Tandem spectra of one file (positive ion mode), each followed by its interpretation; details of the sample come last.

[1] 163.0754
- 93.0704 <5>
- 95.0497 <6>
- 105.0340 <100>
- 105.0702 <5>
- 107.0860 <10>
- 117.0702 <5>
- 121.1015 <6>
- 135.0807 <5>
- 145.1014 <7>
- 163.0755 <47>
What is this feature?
The ion is C10H11O2+. Estimated probability 1.00. RT 452 s.
Fragment ions: 93.0704: C7H9+ (loss of C3H2O2); 95.0497: C6H7O+ (loss of C4H4O); 105.0340: C7H5O+ (loss of C3H6O); 105.0702: C8H9+ (loss of C2H2O2); 107.0860: C8H11+ (loss of C2O2); 117.0702: C9H9+ (loss of CH2O2); 163.0755: C10H11O2+ (precursor)

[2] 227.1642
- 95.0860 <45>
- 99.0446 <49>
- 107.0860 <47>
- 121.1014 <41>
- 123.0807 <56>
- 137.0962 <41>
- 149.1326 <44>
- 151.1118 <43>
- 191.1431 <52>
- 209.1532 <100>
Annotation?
Likely formula C13H22O3 ([M+H]+, ion C13H23O3+). Estimated probability 0.95. RT 452 s.
Fragment ions: 95.0860: C7H11+; 99.0446: C5H7O2+; 107.0860: C8H11+; 149.1326: C11H17+ (loss of C2H6O3); 151.1118: C10H15O+ (loss of C3H8O2); 191.1431: C13H19O+ (loss of 2 H2O); 209.1532: C13H21O2+ (loss of H2O)

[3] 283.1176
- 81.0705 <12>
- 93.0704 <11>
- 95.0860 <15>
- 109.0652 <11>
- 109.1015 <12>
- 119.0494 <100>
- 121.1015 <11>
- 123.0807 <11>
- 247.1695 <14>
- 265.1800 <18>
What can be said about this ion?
The ion is C14H19O6+. Estimated probability 1.00. RT 453 s.
Fragment ions: 81.0705: C6H9+; 93.0704: C7H9+; 95.0860: C7H11+; 109.0652: C7H9O+; 109.1015: C8H13+; 119.0494: C8H7O+

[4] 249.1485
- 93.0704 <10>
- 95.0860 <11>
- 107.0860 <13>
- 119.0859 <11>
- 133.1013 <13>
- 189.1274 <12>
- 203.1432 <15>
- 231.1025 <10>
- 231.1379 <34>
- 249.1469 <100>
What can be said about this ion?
Not annotated. RT 453 s.

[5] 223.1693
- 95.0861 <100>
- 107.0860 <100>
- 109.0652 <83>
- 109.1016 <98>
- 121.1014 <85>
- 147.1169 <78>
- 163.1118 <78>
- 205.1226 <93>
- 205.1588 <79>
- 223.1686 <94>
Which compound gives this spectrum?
The ion is C14H23O2+. Estimated probability 1.00. RT 454 s.
Fragment ions: 95.0861: C7H11+; 107.0860: C8H11+; 109.0652: C7H9O+; 109.1016: C8H13+; 147.1169: C11H15+ (loss of C3H8O2); 163.1118: C11H15O+ (loss of C3H8O); 205.1588: C14H21O+ (loss of H2O); 223.1686: C14H23O2+ (precursor)

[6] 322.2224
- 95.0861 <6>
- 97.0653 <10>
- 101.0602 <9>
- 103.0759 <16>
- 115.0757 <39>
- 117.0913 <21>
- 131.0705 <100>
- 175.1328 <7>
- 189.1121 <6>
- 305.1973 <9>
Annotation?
Likely formula C15H28O6 ([M+NH4]+, ion C15H32NO6+). Estimated probability 0.98. RT 457 s.
Fragment ions: 95.0861: C7H11+; 97.0653: C6H9O+; 101.0602: C5H9O2+; 103.0759: C5H11O2+; 115.0757: C6H11O2+; 117.0913: C6H13O2+; 131.0705: C6H11O3+; 175.1328: C9H19O3+; 189.1121: C9H17O4+; 305.1973: C15H29O6+ (loss of NH3)

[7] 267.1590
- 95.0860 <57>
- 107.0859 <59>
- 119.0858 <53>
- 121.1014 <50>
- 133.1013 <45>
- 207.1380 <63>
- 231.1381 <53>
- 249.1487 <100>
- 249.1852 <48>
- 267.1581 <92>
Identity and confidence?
Unknown. RT 460 s.

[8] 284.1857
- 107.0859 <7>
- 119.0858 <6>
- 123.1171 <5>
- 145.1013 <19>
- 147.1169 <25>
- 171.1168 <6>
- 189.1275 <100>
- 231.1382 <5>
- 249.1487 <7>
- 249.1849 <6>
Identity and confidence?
The ion is C15H26NO4+. Estimated probability 1.00. RT 462 s.
Fragment ions: 107.0859: C8H11+; 119.0858: C9H11+; 123.1171: C9H15+; 145.1013: C11H13+; 147.1169: C11H15+; 171.1168: C13H15+; 189.1275: C13H17O+ (loss of C2H9NO3); 231.1382: C15H19O2+ (loss of 2 H2O + NH3); 249.1487: C15H21O3+ (loss of H2O + NH3)

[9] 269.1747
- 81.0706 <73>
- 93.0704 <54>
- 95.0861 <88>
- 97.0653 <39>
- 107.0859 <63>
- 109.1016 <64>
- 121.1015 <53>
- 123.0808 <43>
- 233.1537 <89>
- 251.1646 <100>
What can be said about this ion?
The ion is C15H25O4+. Estimated probability 0.99. RT 468 s.
Fragment ions: 81.0706: C6H9+; 93.0704: C7H9+; 95.0861: C7H11+; 97.0653: C6H9O+; 107.0859: C8H11+; 109.1016: C8H13+; 233.1537: C15H21O2+ (loss of 2 H2O); 251.1646: C15H23O3+ (loss of H2O)

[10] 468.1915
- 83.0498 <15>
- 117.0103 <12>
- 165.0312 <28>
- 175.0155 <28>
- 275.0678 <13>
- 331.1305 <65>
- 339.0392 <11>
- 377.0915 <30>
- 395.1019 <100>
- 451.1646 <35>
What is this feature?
Not annotated. RT 469 s.

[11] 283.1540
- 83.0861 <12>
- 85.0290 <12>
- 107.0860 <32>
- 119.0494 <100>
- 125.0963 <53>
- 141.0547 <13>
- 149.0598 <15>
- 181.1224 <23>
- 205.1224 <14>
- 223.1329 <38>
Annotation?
The ion is C15H23O5+. Estimated probability 1.00. RT 469 s.
Fragment ions: 83.0861: C6H11+; 85.0290: C4H5O2+; 107.0860: C8H11+; 119.0494: C8H7O+; 125.0963: C8H13O+; 141.0547: C7H9O3+; 149.0598: C9H9O2+; 181.1224: C11H17O2+; 205.1224: C13H17O2+ (loss of C2H6O3); 223.1329: C13H19O3+ (loss of C2H4O2)

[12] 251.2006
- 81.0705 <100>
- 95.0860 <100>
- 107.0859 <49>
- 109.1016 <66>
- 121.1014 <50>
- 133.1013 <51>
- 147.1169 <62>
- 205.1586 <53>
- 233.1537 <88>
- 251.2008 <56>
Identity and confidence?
The ion is C16H27O2+. Estimated probability 1.00. RT 472 s.
Fragment ions: 81.0705: C6H9+; 95.0860: C7H11+; 107.0859: C8H11+; 109.1016: C8H13+; 147.1169: C11H15+; 205.1586: C14H21O+ (loss of C2H6O); 251.2008: C16H27O2+ (precursor)

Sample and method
Source given for the study: Lingulodinium
MS platform: Q Exactive
Sample metadata: material: sea spray aerosol (PPL extracted); setting: coastal pier, red tide bloom; method: positive mode
Data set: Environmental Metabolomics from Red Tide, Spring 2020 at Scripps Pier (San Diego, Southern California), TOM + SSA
